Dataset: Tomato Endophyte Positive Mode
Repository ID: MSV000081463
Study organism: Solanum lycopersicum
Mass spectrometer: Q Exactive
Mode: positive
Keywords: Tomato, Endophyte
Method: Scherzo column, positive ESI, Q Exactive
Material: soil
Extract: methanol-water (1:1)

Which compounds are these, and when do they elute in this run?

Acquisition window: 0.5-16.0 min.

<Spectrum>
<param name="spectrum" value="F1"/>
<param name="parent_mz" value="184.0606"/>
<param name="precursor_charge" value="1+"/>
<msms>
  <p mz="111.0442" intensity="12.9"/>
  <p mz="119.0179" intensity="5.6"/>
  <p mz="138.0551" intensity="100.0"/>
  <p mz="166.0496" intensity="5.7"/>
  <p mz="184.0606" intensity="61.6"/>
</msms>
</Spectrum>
Ion formula C8H10NO4+; adduct and structure open. This ion alone may not settle the call. (p = 0.96). Eluted at 1.8 min.
Peak assignments: m/z 184.0606 C8H10NO4+ (precursor); m/z 166.0496 C8H8NO3+ (loss of H2O); m/z 138.0551 C7H8NO2+ (loss of CH2O2); m/z 111.0442 C6H7O2+ (loss of C2H3NO2)

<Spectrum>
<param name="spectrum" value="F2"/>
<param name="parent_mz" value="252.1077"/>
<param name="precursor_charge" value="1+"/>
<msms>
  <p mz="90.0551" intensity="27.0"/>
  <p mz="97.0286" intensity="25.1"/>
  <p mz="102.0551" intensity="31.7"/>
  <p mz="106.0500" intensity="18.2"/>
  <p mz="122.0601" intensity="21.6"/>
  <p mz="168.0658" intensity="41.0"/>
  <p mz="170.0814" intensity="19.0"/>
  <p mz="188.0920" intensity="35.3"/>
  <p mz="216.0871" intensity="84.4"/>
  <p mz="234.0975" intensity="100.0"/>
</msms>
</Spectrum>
Ion C9H18NO7+, likely [M+H]+ of C9H17NO7; structure open. Class: Carboxylic acids and derivatives. (p = 0.98). Eluted at 1.1 min.
Candidates for C9H17NO7 [M+H]+, with the chance of each: N-(1-Deoxy-1-fructosyl)alanine, CC(NCC1(O)OC(CO)C(O)C1O)C(=O)O: 17%; N-(1-deoxy-fructopyranos-1-yl)-alanine betaine, CC(NCC1(O)OCC(O)C(O)C1O)C(=O)O: 11%; CC(NCC(=O)C(O)C(O)C(O)CO)C(=O)O: 6%; CC(NC(C=O)C(O)C(O)C(O)CO)C(=O)O: 4%; CC(NC1(CO)OCC(O)C(O)C1O)C(=O)O: 4%; other: 58%
Peak assignments: m/z 234.0975 C9H16NO6+ (loss of H2O); m/z 216.0871 C9H14NO5+ (loss of 2 H2O); m/z 188.0920 C8H14NO4+ (loss of CH2O2 + H2O); m/z 170.0814 C8H12NO3+ (loss of CH6O4); m/z 168.0658 C8H10NO3+ (loss of CH8O4); m/z 122.0601 C7H8NO+ (loss of C2H10O6); m/z 106.0500 C3H8NO3+ (loss of C6H10O4); m/z 102.0551 C4H8NO2+ (loss of C5H10O5); m/z 97.0286 C5H5O2+ (loss of C4H13NO5); m/z 90.0551 C3H8NO2+ (loss of C6H10O5)

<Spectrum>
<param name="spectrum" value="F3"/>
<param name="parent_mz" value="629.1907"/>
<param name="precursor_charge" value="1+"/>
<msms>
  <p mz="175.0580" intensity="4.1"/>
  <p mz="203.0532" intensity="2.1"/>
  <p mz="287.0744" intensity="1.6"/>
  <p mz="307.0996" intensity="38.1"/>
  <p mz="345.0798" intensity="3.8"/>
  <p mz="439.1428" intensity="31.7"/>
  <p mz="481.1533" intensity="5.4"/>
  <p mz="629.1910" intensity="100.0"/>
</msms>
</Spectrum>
Ion C22H38NaO19+, likely [M+Na]+ of C22H38O19; structure open. Class: Organooxygen compounds. (p = 0.99). Eluted at 2.2 min.
Candidates for C22H38O19 [M+Na]+, with the chance of each: COC1C(C(=O)O)OC(OC2C(OC3COC(OC(CO)C(O)C(O)CO)C(O)C3O)OCC(O)C2O)C(O)C1O: 45%; other: 55%
Peak assignments: m/z 629.1910 C22H38NaO19+ (precursor); m/z 481.1533 C17H30NaO14+ (loss of C5H8O5); m/z 439.1428 C15H28NaO13+ (loss of C7H10O6); m/z 345.0798 C12H18NaO10+; m/z 307.0996 C10H20NaO9+; m/z 287.0744 C10H16NaO8+; m/z 203.0532 C6H12NaO6+; m/z 175.0580 C5H12NaO5+

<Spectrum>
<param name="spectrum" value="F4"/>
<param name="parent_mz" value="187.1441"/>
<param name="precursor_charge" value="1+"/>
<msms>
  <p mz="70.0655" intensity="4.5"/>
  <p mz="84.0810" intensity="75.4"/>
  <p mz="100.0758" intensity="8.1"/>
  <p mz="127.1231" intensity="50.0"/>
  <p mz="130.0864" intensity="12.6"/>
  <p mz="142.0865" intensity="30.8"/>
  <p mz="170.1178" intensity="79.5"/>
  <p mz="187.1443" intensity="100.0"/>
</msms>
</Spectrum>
Ion C9H19N2O2+, likely [M+H]+ of C9H18N2O2; structure open. (p = 0.96). Eluted at 1.0 min.
Candidates for C9H18N2O2 [M+H]+, with the chance of each: 2-[1-(3-aminopropyl)pyrrolidin-2-yl]acetic acid, NCCCN1CCCC1CC(=O)O: 44%; other: 56%
Peak assignments: m/z 187.1443 C9H19N2O2+ (precursor); m/z 170.1178 C9H16NO2+ (loss of NH3); m/z 142.0865 C7H12NO2+ (loss of C2H7N); m/z 130.0864 C6H12NO2+ (loss of C3H7N); m/z 127.1231 C7H15N2+ (loss of C2H4O2); m/z 100.0758 C5H10NO+ (loss of C4H9NO); m/z 84.0810 C5H10N+ (loss of C4H9NO2); m/z 70.0655 C4H8N+ (loss of C5H11NO2)

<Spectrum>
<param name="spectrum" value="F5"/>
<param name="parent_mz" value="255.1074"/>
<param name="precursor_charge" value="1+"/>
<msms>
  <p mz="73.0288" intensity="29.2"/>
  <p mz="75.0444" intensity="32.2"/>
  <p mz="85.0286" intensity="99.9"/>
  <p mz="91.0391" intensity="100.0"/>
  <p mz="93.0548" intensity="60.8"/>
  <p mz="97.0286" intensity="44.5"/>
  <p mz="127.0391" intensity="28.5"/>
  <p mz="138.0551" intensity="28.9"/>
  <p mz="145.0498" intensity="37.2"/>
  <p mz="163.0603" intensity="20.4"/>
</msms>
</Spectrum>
Ion formula C9H19O8+; adduct and structure open. (p = 1.00). Eluted at 1.1 min.
Peak assignments: m/z 163.0603 C6H11O5+ (loss of C3H8O3); m/z 145.0498 C6H9O4+ (loss of C3H10O4); m/z 127.0391 C6H7O3+ (loss of C3H12O5); m/z 97.0286 C5H5O2+ (loss of C4H14O6); m/z 93.0548 C3H9O3+ (loss of C6H10O5); m/z 91.0391 C3H7O3+ (loss of C6H12O5); m/z 85.0286 C4H5O2+ (loss of C5H14O6); m/z 75.0444 C3H7O2+ (loss of C6H12O6); m/z 73.0288 C3H5O2+ (loss of C6H14O6)

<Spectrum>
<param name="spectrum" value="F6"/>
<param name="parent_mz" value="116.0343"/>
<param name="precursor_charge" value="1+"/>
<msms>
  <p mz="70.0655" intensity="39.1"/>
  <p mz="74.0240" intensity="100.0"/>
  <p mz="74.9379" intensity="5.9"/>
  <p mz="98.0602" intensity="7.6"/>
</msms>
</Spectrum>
Ion formula C4H6NO3+; adduct and structure open. (p = 1.00). Eluted at 1.5 min.
Candidates for C4H5NO3 [M+H]+, with the chance of each: 3-aminooxolane-2,5-dione, NC1CC(=O)OC1=O: 22%; 4-oxoazetidine-2-carboxylic acid, O=C1CC(C(=O)O)N1: 5%; other: 73%
Peak assignments: m/z 74.0240 C2H4NO2+ (loss of C2H2O)

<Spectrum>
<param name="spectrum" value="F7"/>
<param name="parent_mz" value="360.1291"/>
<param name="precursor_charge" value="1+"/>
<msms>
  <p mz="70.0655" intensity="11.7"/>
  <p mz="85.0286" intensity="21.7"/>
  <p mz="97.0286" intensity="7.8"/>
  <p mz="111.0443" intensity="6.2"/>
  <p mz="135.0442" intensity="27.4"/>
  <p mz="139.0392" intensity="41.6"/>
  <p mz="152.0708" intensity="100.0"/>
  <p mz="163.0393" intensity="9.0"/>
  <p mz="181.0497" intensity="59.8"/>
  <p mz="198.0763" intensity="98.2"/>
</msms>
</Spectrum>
Ion formula C15H22NO9+; adduct and structure open. (p = 1.00). Eluted at 1.7 min.
Peak assignments: m/z 198.0763 C9H12NO4+ (loss of C6H10O5); m/z 181.0497 C9H9O4+ (loss of C6H13NO5); m/z 163.0393 C9H7O3+ (loss of C6H15NO6); m/z 152.0708 C8H10NO2+; m/z 139.0392 C7H7O3+; m/z 135.0442 C8H7O2+; m/z 111.0443 C6H7O2+; m/z 97.0286 C5H5O2+; m/z 85.0286 C4H5O2+; m/z 70.0655 C4H8N+

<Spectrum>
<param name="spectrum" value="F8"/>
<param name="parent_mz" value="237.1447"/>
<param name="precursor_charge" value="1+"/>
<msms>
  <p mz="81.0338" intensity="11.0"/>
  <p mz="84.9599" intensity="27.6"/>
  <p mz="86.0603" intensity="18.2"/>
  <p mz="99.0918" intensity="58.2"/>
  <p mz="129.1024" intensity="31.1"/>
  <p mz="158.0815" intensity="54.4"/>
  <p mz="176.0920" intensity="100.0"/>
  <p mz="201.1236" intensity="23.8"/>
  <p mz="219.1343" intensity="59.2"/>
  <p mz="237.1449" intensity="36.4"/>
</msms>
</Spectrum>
Ion C9H21N2O5+, likely [M+H]+ of C9H20N2O5; structure open. Class: Organooxygen compounds. (p = 0.99). Eluted at 0.8 min.
Peak assignments: m/z 237.1449 C9H21N2O5+ (precursor); m/z 219.1343 C9H19N2O4+ (loss of H2O); m/z 201.1236 C9H17N2O3+ (loss of 2 H2O); m/z 176.0920 C7H14NO4+ (loss of C2H7NO); m/z 158.0815 C7H12NO3+ (loss of C2H9NO2); m/z 129.1024 C6H13N2O+ (loss of C3H8O4); m/z 99.0918 C5H11N2+ (loss of C4H10O5); m/z 86.0603 C4H8NO+ (loss of C5H13NO4); m/z 81.0338 C5H5O+ (loss of C4H16N2O4)

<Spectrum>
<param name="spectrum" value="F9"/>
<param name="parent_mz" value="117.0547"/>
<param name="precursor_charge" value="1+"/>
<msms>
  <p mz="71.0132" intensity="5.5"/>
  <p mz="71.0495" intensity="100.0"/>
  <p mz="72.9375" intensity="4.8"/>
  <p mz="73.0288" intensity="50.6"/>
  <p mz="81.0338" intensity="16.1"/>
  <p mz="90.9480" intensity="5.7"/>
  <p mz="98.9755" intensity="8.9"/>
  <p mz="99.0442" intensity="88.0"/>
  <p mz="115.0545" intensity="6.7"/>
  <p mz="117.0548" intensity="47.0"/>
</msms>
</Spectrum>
Ion C5H9O3+, likely [M+H]+ of C5H8O3; structure open. (p = 0.73). Eluted at 2.0 min.
Peak assignments: m/z 117.0548 C5H9O3+ (precursor); m/z 99.0442 C5H7O2+ (loss of H2O); m/z 81.0338 C5H5O+ (loss of 2 H2O); m/z 73.0288 C3H5O2+ (loss of C2H4O); m/z 71.0495 C4H7O+ (loss of CH2O2); m/z 71.0132 C3H3O2+ (loss of C2H6O)

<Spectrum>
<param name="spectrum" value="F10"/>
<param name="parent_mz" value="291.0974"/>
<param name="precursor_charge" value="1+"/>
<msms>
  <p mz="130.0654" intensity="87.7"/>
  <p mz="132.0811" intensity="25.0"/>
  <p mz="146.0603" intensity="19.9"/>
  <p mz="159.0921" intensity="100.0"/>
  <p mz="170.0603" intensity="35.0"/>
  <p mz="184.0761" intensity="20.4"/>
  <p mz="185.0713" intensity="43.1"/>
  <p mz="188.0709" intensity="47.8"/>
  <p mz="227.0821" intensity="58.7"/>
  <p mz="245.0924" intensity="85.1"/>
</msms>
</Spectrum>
[M+H]+ of C14H14N2O5: Malonyltryptophan, O=C(O)CC(=O)NC(Cc1c[nH]c2ccccc12)C(=O)O, or an isomer much like it. Class: Carboxylic acids and derivatives. (p = 0.94). Eluted at 0.5 min.
Candidates for C14H14N2O5 [M+H]+, with the chance of each: Malonyltryptophan, O=C(O)CC(=O)NC(Cc1c[nH]c2ccccc12)C(=O)O: 34%; other: 66%
Peak assignments: m/z 245.0924 C13H13N2O3+ (loss of CH2O2); m/z 227.0821 C13H11N2O2+ (loss of CH2O2 + H2O); m/z 188.0709 C11H10NO2+ (loss of C3H5NO3); m/z 185.0713 C11H9N2O+ (loss of C3H6O4); m/z 184.0761 C12H10NO+ (loss of C2H5NO4); m/z 170.0603 C11H8NO+ (loss of C3H7NO4); m/z 159.0921 C10H11N2+ (loss of C4H4O5); m/z 146.0603 C9H8NO+ (loss of C5H7NO4); m/z 132.0811 C9H10N+ (loss of C5H5NO5); m/z 130.0654 C9H8N+ (loss of C5H7NO5)

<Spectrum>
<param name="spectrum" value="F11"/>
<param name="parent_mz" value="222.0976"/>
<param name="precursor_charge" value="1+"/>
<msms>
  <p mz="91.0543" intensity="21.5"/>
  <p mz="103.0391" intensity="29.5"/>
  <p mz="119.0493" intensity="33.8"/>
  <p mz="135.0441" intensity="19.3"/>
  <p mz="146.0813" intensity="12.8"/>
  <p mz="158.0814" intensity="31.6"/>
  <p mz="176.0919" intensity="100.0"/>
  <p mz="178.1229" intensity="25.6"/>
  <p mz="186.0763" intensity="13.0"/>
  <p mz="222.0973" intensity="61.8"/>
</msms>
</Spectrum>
Ion C8H16NO6+, likely [M+H]+ of C8H15NO6; structure open. (p = 0.99). Eluted at 1.7 min.
Candidates for C8H15NO6 [M+H]+, with the chance of each: avenic acid B, O=C(O)C(O)CCNC(CCO)C(=O)O: 20%; CC(O)C(NCCC(O)C(=O)O)C(=O)O (in silico): 4%; other: 76%
Peak assignments: m/z 222.0973 C8H16NO6+ (precursor); m/z 186.0763 C8H12NO4+ (loss of 2 H2O); m/z 176.0919 C7H14NO4+ (loss of CH2O2); m/z 158.0814 C7H12NO3+ (loss of CH2O2 + H2O); m/z 146.0813 C6H12NO3+ (loss of C2H4O3); m/z 103.0391 C4H7O3+ (loss of C4H9NO3); m/z 91.0543 C7H7+ (loss of CH9NO6)

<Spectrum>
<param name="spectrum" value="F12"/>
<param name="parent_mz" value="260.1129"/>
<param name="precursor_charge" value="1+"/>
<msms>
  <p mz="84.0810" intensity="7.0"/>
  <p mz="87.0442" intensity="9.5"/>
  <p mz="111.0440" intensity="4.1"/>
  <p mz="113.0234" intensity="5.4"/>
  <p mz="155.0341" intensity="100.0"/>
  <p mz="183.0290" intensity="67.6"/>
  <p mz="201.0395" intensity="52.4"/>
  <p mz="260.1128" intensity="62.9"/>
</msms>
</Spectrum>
Ion formula probably C11H18NO6+. (p = 0.51). Eluted at 1.6 min.
Peak assignments: m/z 260.1128 C11H18NO6+ (precursor); m/z 201.0395 C8H9O6+ (loss of C3H9N); m/z 183.0290 C8H7O5+ (loss of C3H11NO); m/z 155.0341 C7H7O4+ (loss of C4H11NO2); m/z 113.0234 C5H5O3+ (loss of C6H13NO3); m/z 111.0440 C6H7O2+ (loss of C5H11NO4); m/z 87.0442 C4H7O2+ (loss of C7H11NO4); m/z 84.0810 C5H10N+ (loss of C6H8O6)

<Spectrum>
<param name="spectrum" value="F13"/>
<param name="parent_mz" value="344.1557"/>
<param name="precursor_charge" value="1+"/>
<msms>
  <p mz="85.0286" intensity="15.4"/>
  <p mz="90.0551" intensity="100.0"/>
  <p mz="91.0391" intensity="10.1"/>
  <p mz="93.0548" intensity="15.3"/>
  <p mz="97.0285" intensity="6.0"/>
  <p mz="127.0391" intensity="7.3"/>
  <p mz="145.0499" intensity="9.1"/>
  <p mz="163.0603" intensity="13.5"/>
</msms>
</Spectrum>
Formula only (level 4): ion C12H26NO10+; adduct uncertain. Eluted at 1.2 min.
Peak assignments: m/z 163.0603 C6H11O5+ (loss of C6H15NO5); m/z 145.0499 C6H9O4+ (loss of C6H17NO6); m/z 127.0391 C6H7O3+; m/z 97.0285 C5H5O2+; m/z 93.0548 C3H9O3+; m/z 91.0391 C3H7O3+; m/z 85.0286 C4H5O2+

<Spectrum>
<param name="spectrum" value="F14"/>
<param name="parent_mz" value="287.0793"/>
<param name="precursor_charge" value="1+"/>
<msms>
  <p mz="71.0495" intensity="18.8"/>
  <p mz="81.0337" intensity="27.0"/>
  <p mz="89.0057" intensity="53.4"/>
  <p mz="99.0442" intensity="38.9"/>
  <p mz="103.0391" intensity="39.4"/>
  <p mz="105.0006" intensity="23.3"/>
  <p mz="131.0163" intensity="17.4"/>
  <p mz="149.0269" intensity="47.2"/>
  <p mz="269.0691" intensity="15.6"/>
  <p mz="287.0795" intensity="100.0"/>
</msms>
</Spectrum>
Ion C9H19O8S+, likely [M+H]+ of C9H18O8S; structure open. (p = 0.92). Eluted at 1.8 min.
Candidates for C9H18O8S [M+H]+, with the chance of each: O=C(O)C(O)CCS(=O)CC(O)C(O)C(O)CO (in silico): 13%; other: 87%
Peak assignments: m/z 287.0795 C9H19O8S+ (precursor); m/z 269.0691 C9H17O7S+ (loss of H2O); m/z 149.0269 C5H9O3S+ (loss of C4H10O5); m/z 131.0163 C5H7O2S+ (loss of C4H12O6); m/z 105.0006 C3H5O2S+ (loss of C6H14O6); m/z 103.0391 C4H7O3+ (loss of C5H12O5S); m/z 99.0442 C5H7O2+ (loss of C4H12O6S); m/z 89.0057 C3H5OS+ (loss of C6H14O7); m/z 81.0337 C5H5O+; m/z 71.0495 C4H7O+

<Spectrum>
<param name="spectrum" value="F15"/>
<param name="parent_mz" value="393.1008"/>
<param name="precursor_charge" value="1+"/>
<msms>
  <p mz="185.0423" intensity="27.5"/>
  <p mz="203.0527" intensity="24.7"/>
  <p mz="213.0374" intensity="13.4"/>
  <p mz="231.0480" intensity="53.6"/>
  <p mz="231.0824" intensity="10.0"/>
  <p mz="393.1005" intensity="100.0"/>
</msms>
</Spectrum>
Ion C13H22NaO12+, likely [M+Na]+ of C13H22O12; structure open. (p = 0.97). Eluted at 1.7 min.
Peak assignments: m/z 393.1005 C13H22NaO12+ (precursor); m/z 231.0480 C7H12NaO7+ (loss of C6H10O5); m/z 213.0374 C7H10NaO6+ (loss of C6H12O6); m/z 203.0527 C6H12NaO6+ (loss of C7H10O6); m/z 185.0423 C6H10NaO5+
